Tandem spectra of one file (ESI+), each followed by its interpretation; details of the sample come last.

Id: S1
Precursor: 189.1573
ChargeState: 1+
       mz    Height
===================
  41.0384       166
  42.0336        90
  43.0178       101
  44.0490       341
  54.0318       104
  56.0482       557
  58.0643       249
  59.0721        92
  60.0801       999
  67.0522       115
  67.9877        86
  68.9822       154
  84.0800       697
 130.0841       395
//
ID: The ion is C9H21N2O2+. Likely class: Carboxylic acids and derivatives. RT 54 s. Energy setting: 20.
Peak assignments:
130.0841 = C6H12NO2+
84.0800 = C5H10N+
67.0522 = C5H7+
60.0801 = C3H10N+
58.0643 = C3H8N+
56.0482 = C3H6N+
54.0318 = C3H4N+
44.0490 = C2H6N+
43.0178 = C2H3O+
42.0336 = C2H4N+
41.0384 = C3H5+

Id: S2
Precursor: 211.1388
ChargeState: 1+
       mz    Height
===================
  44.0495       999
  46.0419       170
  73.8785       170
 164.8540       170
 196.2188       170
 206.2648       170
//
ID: Nepsilon,nepsilon,nepsilon-trimethyllysine, C[N+](C)(C)CCCCC(N)C(=O)[O-]; C9H20N2O2, [M+Na]+. No standard was run. Likely class: Carboxylic acids and derivatives. Another ion of the same compound would help confirm this. RT 54 s. Energy setting: 20.
Peak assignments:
44.0495 = C2H6N+

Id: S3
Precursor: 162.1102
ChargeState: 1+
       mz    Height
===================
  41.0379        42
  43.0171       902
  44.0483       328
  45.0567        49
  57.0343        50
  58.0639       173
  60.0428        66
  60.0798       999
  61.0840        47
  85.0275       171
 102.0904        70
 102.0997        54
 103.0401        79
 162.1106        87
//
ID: The ion is C7H16NO3+. Likely class: Organonitrogen compounds. RT 66 s. Energy setting: 20.
Peak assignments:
162.1106 = C7H16NO3+ precursor
103.0401 = C4H7O3+
102.0904 = C5H12NO+
85.0275 = C4H5O2+
60.0798 = C3H10N+
60.0428 = C2H6NO+
58.0639 = C3H8N+
57.0343 = C3H5O+
44.0483 = C2H6N+
43.0171 = C2H3O+
41.0379 = C3H5+

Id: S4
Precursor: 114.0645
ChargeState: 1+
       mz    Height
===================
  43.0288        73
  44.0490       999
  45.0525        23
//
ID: The ion is C4H8N3O+. May be an in-source fragment. RT 70 s. Energy setting: 20.
Peak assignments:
44.0490 = C2H6N+

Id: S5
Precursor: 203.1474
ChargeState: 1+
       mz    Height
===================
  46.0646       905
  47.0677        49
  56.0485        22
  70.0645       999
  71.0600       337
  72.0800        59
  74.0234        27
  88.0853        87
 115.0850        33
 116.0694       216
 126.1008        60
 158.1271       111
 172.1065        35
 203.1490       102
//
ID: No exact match. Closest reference: Targinine, CNC(=N)NCCCC(N)C(=O)O ([M+H]+ 189.1346), shifted by +14.0157 (+CH2). Formula C8H18N4O2, [M+H]+. The scaffold is a hypothesis. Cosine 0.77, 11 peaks. RT 74 s. Energy setting: 20.
Peak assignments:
203.1490 = C8H19N4O2+ precursor
172.1065 = C7H14N3O2+
158.1271 = C7H16N3O+
126.1008 = C6H12N3+
116.0694 = C5H10NO2+
115.0850 = C5H11N2O+
88.0853 = C3H10N3+
72.0800 = C4H10N+
71.0600 = C3H7N2+
70.0645 = C4H8N+

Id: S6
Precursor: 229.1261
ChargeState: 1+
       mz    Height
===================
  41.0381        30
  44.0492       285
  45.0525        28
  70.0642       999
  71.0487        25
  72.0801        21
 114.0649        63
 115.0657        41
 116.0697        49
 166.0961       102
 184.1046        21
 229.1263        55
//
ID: Ion C9H17N4O3+, likely [M+H]+ of C9H16N4O3; structure open. Likely class: Carboxylic acids and derivatives. RT 76 s. Energy setting: 20.
Peak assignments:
229.1263 = C9H17N4O3+ precursor
166.0961 = C8H12N3O+
116.0697 = C5H10NO2+
114.0649 = C4H8N3O+
70.0642 = C4H8N+
44.0492 = C2H6N+
Candidates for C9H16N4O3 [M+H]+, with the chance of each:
CC1NC(=NCCCC(N)C(=O)O)N=C1O: 0.23
CN1CC(=O)NC1=NCCCC(N)C(=O)O (in silico): 0.05
CC1N=C(NC(CCCN)C(=O)O)NC1=O: 0.04
none of these: 0.68

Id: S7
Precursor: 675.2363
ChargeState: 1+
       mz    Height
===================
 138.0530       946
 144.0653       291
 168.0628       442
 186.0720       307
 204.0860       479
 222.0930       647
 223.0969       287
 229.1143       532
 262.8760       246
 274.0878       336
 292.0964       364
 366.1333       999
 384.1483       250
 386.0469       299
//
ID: 6'-SLN, CC(=O)NC1C(O)OC(CO)C(OC2OC(COC3(C(=O)O)CC(O)C(NC(C)=O)C(C(O)C(O)CO)O3)C(O)C(O)C2O)C1O or a close isomer (C25H42N2O19, [M+H]+). Likely class: Organooxygen compounds. RT 85 s. Energy setting: 20.
Peak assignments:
384.1483 = C14H26NO11+
292.0964 = C18H14NO3+
204.0860 = C8H14NO5+
168.0628 = C8H10NO3+
144.0653 = C6H10NO3+
138.0530 = C7H8NO2+
Candidates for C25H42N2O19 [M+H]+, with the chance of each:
6'-SLN, CC(=O)NC1C(O)OC(CO)C(OC2OC(COC3(C(=O)O)CC(O)C(NC(C)=O)C(C(O)C(O)CO)O3)C(O)C(O)C2O)C1O: 0.25
Adgggg, CC(=O)NC1C(O)CC(OC2C(O)C(CO)OC(OC3C(O)C(CO)OC(O)C3NC(C)=O)C2O)(C(=O)O)OC1C(O)C(O)CO: 0.07
3'-SLN, CC(=O)NC1C(O)OC(CO)C(OC2OC(CO)C(O)C(OC3(C(=O)O)CC(O)C(NC(C)=O)C(C(O)C(O)CO)O3)C2O)C1O: 0.04
none of these: 0.64

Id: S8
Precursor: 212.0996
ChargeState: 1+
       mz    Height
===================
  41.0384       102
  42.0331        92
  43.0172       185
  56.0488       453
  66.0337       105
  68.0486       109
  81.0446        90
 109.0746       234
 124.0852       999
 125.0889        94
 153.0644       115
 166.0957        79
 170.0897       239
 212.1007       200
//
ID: Ion C9H14N3O3+, likely [M+H]+ of C9H13N3O3; structure open. Likely class: Carboxylic acids and derivatives. RT 86 s. Energy setting: 20.
Peak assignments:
212.1007 = C9H14N3O3+ precursor
170.0897 = C7H12N3O2+
166.0957 = C8H12N3O+
153.0644 = C7H9N2O2+
124.0852 = C6H10N3+
109.0746 = C6H9N2+
81.0446 = C4H5N2+
68.0486 = C4H6N+
66.0337 = C4H4N+
56.0488 = C3H6N+
43.0172 = C2H3O+
42.0331 = C2H4N+
41.0384 = C3H5+
Candidates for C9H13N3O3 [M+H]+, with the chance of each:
N-Acetyl-1-methyl-histidine, CC(=O)NC(Cc1cn(C)cn1)C(=O)O: 0.33
N-Acetyl-3-methylhistidine, CC(=O)NC(Cc1cncn1C)C(=O)O: 0.04
none of these: 0.63

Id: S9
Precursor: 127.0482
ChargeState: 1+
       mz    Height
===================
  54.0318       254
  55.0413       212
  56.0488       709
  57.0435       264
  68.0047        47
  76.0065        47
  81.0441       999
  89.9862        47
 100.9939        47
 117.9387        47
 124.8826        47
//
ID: The ion is C5H7N2O2+. May be an in-source fragment. RT 87 s. Energy setting: 20.
Peak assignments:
81.0441 = C4H5N2+
57.0435 = C2H5N2+
56.0488 = C3H6N+
54.0318 = C3H4N+

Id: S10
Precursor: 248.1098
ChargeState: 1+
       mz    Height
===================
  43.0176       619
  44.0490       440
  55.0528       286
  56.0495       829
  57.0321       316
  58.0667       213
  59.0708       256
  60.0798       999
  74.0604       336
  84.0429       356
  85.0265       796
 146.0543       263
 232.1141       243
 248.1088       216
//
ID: Fragments are those of a acylcarnitine. Mass fits CAR 3:1;O2, C10H17NO6, as [M+H]+. RT 88 s. Energy setting: 20.
Peak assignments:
248.1088 = C10H18NO6+ precursor
85.0265 = C4H5O2+
84.0429 = C4H6NO+
74.0604 = C3H8NO+
60.0798 = C3H10N+
58.0667 = C3H8N+
57.0321 = C3H5O+
56.0495 = C3H6N+
55.0528 = C4H7+
44.0490 = C2H6N+
43.0176 = C2H3O+

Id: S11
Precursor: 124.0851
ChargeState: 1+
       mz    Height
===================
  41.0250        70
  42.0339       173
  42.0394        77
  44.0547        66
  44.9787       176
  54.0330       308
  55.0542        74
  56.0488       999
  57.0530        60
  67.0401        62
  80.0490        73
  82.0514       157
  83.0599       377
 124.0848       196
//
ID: The ion is C6H10N3+. RT 89 s. Energy setting: 20.
Peak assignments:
124.0848 = C6H10N3+ precursor
83.0599 = C4H7N2+
80.0490 = C5H6N+
56.0488 = C3H6N+
55.0542 = C4H7+
54.0330 = C3H4N+
42.0339 = C2H4N+

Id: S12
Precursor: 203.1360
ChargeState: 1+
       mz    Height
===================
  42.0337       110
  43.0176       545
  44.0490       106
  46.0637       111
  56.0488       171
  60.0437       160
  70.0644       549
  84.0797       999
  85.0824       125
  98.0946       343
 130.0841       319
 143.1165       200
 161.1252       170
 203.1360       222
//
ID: Ion C9H19N2O3+, likely [M+H]+ of C9H18N2O3; structure open. Likely class: Carboxylic acids and derivatives. RT 90 s. Energy setting: 20.
Peak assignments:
203.1360 = C9H19N2O3+ precursor
143.1165 = C7H15N2O+
130.0841 = C6H12NO2+
98.0946 = C6H12N+
84.0797 = C5H10N+
70.0644 = C4H8N+
60.0437 = C2H6NO+
56.0488 = C3H6N+
46.0637 = C2H8N+
44.0490 = C2H6N+
43.0176 = C2H3O+
42.0337 = C2H4N+
Candidates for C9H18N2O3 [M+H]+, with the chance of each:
N2-acetyl,N6-methyllysine, CNCCCCC(NC(C)=O)C(=O)O: 0.21
none of these: 0.79

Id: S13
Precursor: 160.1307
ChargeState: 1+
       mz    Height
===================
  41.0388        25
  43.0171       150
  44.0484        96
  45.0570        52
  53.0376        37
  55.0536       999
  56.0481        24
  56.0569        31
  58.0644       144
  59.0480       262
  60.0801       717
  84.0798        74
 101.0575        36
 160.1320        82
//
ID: The ion is C8H18NO2+. RT 93 s. Energy setting: 20.
Peak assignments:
160.1320 = C8H18NO2+ precursor
84.0798 = C5H10N+
60.0801 = C3H10N+
59.0480 = C3H7O+
58.0644 = C3H8N+
55.0536 = C4H7+
44.0484 = C2H6N+
43.0171 = C2H3O+

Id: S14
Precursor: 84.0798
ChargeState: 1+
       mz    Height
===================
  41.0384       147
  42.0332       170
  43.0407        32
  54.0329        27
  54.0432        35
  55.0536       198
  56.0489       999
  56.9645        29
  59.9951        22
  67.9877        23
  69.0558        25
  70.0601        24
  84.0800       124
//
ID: The ion is C5H10N+. May be an in-source fragment. RT 95 s. Energy setting: 20.
Peak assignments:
84.0800 = C5H10N+ precursor
56.0489 = C3H6N+
55.0536 = C4H7+
42.0332 = C2H4N+
41.0384 = C3H5+

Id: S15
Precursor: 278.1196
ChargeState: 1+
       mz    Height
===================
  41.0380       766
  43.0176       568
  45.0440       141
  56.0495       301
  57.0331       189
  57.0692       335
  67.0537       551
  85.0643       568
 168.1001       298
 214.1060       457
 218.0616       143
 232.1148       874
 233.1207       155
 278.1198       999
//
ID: Ion C11H20NO7+, likely [M+H]+ of C11H19NO7; structure open. Likely class: Carboxylic acids and derivatives. RT 108 s. Energy setting: 20.
Peak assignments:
278.1198 = C11H20NO7+ precursor
232.1148 = C10H18NO5+
214.1060 = C10H16NO4+
168.1001 = C9H14NO2+
85.0643 = C5H9O+
67.0537 = C5H7+
57.0692 = C4H9+
57.0331 = C3H5O+
56.0495 = C3H6N+
43.0176 = C2H3O+
41.0380 = C3H5+

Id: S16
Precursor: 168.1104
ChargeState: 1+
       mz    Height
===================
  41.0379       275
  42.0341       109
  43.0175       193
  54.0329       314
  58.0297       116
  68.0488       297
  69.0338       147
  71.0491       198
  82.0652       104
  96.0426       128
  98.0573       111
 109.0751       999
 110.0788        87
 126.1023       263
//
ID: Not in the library, but it fragments like N-Acetylhistamine (CC(O)=NCCc1cnc[nH]1) offset by +14.0157 = +CH2. Likely C8H13N3O, observed as [M+H]+. Treat the relationship as a lead only. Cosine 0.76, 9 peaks. RT 111 s. Energy setting: 20.
Peak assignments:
126.1023 = C6H12N3+
109.0751 = C6H9N2+
82.0652 = C5H8N+
68.0488 = C4H6N+
58.0297 = C2H4NO+
54.0329 = C3H4N+
43.0175 = C2H3O+
42.0341 = C2H4N+
41.0379 = C3H5+

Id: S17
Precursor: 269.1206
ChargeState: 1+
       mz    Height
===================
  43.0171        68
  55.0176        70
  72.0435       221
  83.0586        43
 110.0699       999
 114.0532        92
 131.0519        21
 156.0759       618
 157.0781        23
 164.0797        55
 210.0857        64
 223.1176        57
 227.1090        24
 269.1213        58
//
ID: N-Acetyl-L-carnosine, CC(=O)NCCC(=O)NC(Cc1cnc[nH]1)C(=O)O; C11H16N4O4, [M+H]+. No standard was run. RT 112 s. Energy setting: 20.
Peak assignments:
269.1213 = C11H17N4O4+ precursor
223.1176 = C10H15N4O2+
210.0857 = C9H12N3O3+ (*CCC(=O)NC(Cc1cnc[nH]1)C(=O)O)
164.0797 = C8H10N3O+
156.0759 = C6H10N3O2+ (*NC(Cc1cnc[nH]1)C(=O)O)
114.0532 = C5H8NO2+ (*C(=O)CCNC(C)=O)
110.0699 = C5H8N3+ histidine immonium
83.0586 = C4H7N2+ (*Cc1cnc[nH]1)
72.0435 = C3H6NO+
55.0176 = C3H3O+
43.0171 = C2H3O+
Candidates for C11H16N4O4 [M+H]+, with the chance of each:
N-Acetyl-L-carnosine, CC(=O)NCCC(=O)NC(Cc1cnc[nH]1)C(=O)O: 0.91
none of these: 0.09

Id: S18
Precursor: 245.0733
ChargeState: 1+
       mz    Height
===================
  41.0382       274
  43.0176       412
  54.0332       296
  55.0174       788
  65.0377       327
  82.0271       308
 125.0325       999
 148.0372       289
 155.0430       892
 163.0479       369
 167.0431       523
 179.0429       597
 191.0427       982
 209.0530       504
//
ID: Ion C9H13N2O6+, likely [M+H]+ of C9H12N2O6; structure open. RT 112 s. Energy setting: 20.
Peak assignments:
209.0530 = C9H9N2O4+
191.0427 = C9H7N2O3+
179.0429 = C8H7N2O3+
167.0431 = C7H7N2O3+
163.0479 = C8H7N2O2+
155.0430 = C6H7N2O3+
148.0372 = C8H6NO2+
125.0325 = C5H5N2O2+
82.0271 = C4H4NO+
65.0377 = C5H5+
55.0174 = C3H3O+
54.0332 = C3H4N+
43.0176 = C2H3O+
41.0382 = C3H5+
Candidates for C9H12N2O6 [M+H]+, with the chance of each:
Pseudouridine, O=c1[nH]cc(C2OC(CO)C(O)C2O)c(=O)[nH]1: 0.35
5-(3,4,5-trihydroxyoxan-2-yl)-1H-pyrimidine-2,4-dione, O=c1[nH]cc(C2OCC(O)C(O)C2O)c(=O)[nH]1: 0.07
O=C1C=NC(C2OC(CO)C(O)C2O)C(=O)N1: 0.05
O=C1N=NC=C1C1OC(CO)C(O)C(O)C1O: 0.04
O=c1cc(C2OC(CO)C(O)C2O)[nH]c(=O)[nH]1: 0.03
none of these: 0.46

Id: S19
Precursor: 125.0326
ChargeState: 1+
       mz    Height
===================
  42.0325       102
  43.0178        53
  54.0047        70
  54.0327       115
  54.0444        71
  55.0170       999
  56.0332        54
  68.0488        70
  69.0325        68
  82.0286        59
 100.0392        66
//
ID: The ion is C5H5N2O2+. RT 114 s. Energy setting: 20.
Peak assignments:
82.0286 = C4H4NO+
69.0325 = C4H5O+
55.0170 = C3H3O+
54.0327 = C3H4N+
43.0178 = C2H3O+
42.0325 = C2H4N+

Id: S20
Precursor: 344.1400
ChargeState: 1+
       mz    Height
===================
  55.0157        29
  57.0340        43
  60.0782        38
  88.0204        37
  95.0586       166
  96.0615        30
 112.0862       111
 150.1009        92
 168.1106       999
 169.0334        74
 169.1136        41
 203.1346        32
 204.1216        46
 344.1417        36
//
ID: Unknown. RT 117 s. Energy setting: 20.

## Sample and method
Organism: Homo sapiens
MS platform: Bruker TIMS tof MS
Study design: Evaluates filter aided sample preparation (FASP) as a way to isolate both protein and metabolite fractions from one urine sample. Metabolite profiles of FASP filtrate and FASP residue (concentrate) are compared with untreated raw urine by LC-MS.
Extract: FASP filtrate
Material: urine
Sample: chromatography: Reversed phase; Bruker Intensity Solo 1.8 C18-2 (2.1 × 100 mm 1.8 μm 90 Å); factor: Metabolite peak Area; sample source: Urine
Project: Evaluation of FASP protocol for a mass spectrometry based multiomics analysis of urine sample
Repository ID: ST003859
